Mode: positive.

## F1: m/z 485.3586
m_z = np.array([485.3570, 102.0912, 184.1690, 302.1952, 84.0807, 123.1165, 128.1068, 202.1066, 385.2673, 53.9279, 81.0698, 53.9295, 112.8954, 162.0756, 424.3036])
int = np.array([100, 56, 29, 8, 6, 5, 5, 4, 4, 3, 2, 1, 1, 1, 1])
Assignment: C26H49N2O6+; most likely C26H48N2O6 as [M+H]+. No structure assigned. Class: Piperidines. RT = 0.6 min.
Ranked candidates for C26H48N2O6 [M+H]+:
- CC1(C)CC(OC(=O)CCC(=O)OC2CC(C)(C)N(CCO)C(C)(C)C2)CC(C)(C)N1CCO, p=0.49
- CCON1C(C)(C)CC(OC(=O)CCC(=O)OC2CC(C)(C)N(OCC)C(C)(C)C2)CC1(C)C, p=0.05
- none of these, p=0.46
Peaks:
- m/z 485.3570 C26H49N2O6+ (precursor)
- m/z 202.1066 C9H16NO4+
- m/z 184.1690 C11H22NO+
- m/z 128.1068 C7H14NO+
- m/z 123.1165 C9H15+
- m/z 102.0912 C5H12NO+
- m/z 84.0807 C5H10N+

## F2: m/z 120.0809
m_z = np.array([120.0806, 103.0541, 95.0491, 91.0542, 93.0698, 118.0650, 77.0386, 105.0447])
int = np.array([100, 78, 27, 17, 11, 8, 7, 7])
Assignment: Ion formula C8H10N+; adduct and structure open. RT = 1.4 min.
Peaks:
- m/z 120.0806 C8H10N+ (precursor)
- m/z 103.0541 C8H7+ loss of NH3
- m/z 93.0698 C7H9+ loss of HCN
- m/z 91.0542 C7H7+ loss of CH3N
- m/z 77.0386 C6H5+ loss of C2H5N

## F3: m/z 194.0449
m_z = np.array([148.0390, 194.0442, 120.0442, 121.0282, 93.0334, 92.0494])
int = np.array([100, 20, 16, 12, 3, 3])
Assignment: C9H8NO4+; most likely C9H7NO4 as [M+H]+. No structure assigned. RT = 1.4 min.
Ranked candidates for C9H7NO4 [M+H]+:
- 5,6-Dihydroxy-1H-indole-2-carboxylic acid, O=C(O)c1cc2cc(O)c(O)cc2[nH]1, p=0.38
- none of these, p=0.62
Peaks:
- m/z 194.0442 C9H8NO4+ (precursor)
- m/z 148.0390 C8H6NO2+ loss of CH2O2
- m/z 121.0282 C7H5O2+ loss of C2H3NO2
- m/z 120.0442 C7H6NO+ loss of C2H2O3

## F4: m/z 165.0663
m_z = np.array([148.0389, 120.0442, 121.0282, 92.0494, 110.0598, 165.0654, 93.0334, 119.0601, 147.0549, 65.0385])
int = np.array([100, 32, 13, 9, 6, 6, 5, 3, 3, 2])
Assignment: C8H9N2O2+; most likely C8H8N2O2 as [M+H]+. No structure assigned. RT = 1.5 min.
Peaks:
- m/z 165.0654 C8H9N2O2+ (precursor)
- m/z 148.0389 C8H6NO2+ loss of NH3
- m/z 121.0282 C7H5O2+ loss of CH4N2
- m/z 120.0442 C7H6NO+ loss of CH3NO
- m/z 110.0598 C6H8NO+ loss of C2HNO
- m/z 93.0334 C6H5O+ loss of C2H4N2O
- m/z 92.0494 C6H6N+ loss of C2H3NO2

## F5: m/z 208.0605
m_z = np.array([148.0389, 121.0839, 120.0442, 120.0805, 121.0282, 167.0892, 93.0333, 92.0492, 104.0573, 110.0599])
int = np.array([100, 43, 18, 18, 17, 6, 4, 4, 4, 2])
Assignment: Ion formula C10H10NO4+; adduct and structure open. RT = 1.5 min.
Ranked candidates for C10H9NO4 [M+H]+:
- (3-oxo-4H-1,4-benzoxazin-2-yl) acetate, CC(=O)OC1Oc2ccccc2NC1=O, p=0.13
- 2-(2-oxo-3,4-dihydro-1,4-benzoxazin-3-yl)acetic acid, O=C(O)CC1Nc2ccccc2OC1=O, p=0.06
- 2-(5-hydroxy-3-oxo-1,2-dihydroisoindol-1-yl)acetic acid, O=C(O)CC1NC(=O)c2cc(O)ccc21, p=0.04
- none of these, p=0.77
Peaks:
- m/z 148.0389 C8H6NO2+ loss of C2H4O2
- m/z 121.0282 C7H5O2+ loss of C3H5NO2
- m/z 120.0805 C8H10N+ loss of C2O4
- m/z 120.0442 C7H6NO+ loss of C3H4O3
- m/z 93.0333 C6H5O+ loss of C4H5NO3

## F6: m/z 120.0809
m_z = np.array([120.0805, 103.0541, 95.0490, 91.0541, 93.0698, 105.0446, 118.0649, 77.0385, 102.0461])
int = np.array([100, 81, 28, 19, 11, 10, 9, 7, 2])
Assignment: Ion formula C8H10N+; adduct and structure open. RT = 1.8 min.
Peaks:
- m/z 120.0805 C8H10N+ (precursor)
- m/z 103.0541 C8H7+ loss of NH3
- m/z 93.0698 C7H9+ loss of HCN
- m/z 91.0541 C7H7+ loss of CH3N
- m/z 77.0385 C6H5+ loss of C2H5N

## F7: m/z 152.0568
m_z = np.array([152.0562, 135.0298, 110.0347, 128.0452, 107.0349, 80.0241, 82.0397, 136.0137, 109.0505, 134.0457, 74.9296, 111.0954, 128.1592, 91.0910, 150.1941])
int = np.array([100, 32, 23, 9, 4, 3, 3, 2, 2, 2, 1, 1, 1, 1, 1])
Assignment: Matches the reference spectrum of guanine. Formula C5H5N5O, ion [M+H]+, structure Nc1nc(=O)c2[nH]cnc2[nH]1. Belongs to Imidazopyrimidines. RT = 2.0 min.
Peaks:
- m/z 152.0562 C5H6N5O+ (precursor)
- m/z 135.0298 C5H3N4O+ loss of NH3
- m/z 134.0457 C5H4N5+ loss of H2O
- m/z 110.0347 C4H4N3O+ loss of CH2N2
- m/z 109.0505 C4H5N4+ loss of HNCO

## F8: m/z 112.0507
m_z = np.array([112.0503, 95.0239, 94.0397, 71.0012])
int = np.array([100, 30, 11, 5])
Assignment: C4H6N3O+; most likely C4H5N3O as [M+H]+. No structure assigned. RT = 2.3 min.
Ranked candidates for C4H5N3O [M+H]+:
- Cytosine, N=c1ccnc(O)[nH]1, p=0.42
- 1H-pyrazole-3-carboxamide, NC(=O)c1cc[nH]n1, p=0.04
- Isocytosine, Nc1nc(=O)cc[nH]1, p=0.03
- none of these, p=0.51
Peaks:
- m/z 112.0503 C4H6N3O+ (precursor)
- m/z 95.0239 C4H3N2O+ loss of NH3
- m/z 94.0397 C4H4N3+ loss of H2O

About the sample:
Acquired on: Thermo Fusion
Material: metabolite standards
Method: positive ion mode
Run type: standard
Study: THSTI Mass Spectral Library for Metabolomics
